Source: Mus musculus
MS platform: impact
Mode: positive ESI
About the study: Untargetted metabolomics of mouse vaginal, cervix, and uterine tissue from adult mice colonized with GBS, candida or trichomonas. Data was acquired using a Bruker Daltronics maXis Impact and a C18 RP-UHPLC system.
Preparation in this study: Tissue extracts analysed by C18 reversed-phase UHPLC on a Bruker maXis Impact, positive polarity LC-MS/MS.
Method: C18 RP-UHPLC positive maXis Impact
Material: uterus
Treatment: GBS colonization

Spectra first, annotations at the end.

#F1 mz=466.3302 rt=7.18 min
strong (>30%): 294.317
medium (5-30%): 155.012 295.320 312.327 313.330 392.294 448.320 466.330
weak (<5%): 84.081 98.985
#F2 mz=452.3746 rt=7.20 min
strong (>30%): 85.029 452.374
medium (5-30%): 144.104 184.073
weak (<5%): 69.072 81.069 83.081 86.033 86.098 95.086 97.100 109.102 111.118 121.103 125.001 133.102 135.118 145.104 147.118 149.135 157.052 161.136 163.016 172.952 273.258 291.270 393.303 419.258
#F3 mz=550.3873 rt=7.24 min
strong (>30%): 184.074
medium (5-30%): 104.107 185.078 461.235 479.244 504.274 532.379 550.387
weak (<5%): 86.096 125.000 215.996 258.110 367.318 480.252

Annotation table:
F1 (466.3302): Likely formula C23H48NO6P ([M+H]+, ion C23H49NO6P+).
Structure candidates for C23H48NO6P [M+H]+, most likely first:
CCCCCCCCC=CCCCCCCCCNCCOP(=O)(O)OCC(O)CO (in silico), p=9%
other, p=91%
Peak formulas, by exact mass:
294.317 C20H40N+ (loss of C3H9O6P)
312.327 C20H42NO+ (loss of C3H7O5P)
392.294 C20H43NO4P+ (loss of C3H6O2)
448.320 C23H47NO5P+ (loss of H2O)
466.330 C23H49NO6P+ precursor
F2 (452.3746): Level 3: CAR 20:2 | C27H49NO4 | [M+H]+. Double-bond position and branching are not determined.
Peak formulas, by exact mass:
81.069 C6H9+
85.029 C4H5O2+
95.086 C7H11+
452.374 C27H50NO4+ precursor
F3 (550.3873): LPC 20:1, C28H56NO7P, [M+H]+; lysophosphatidylcholine by its class-specific fragments.
Peak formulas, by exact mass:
104.107 C5H14NO+
532.379 C28H55NO6P+ (loss of H2O)
550.387 C28H57NO7P+ precursor
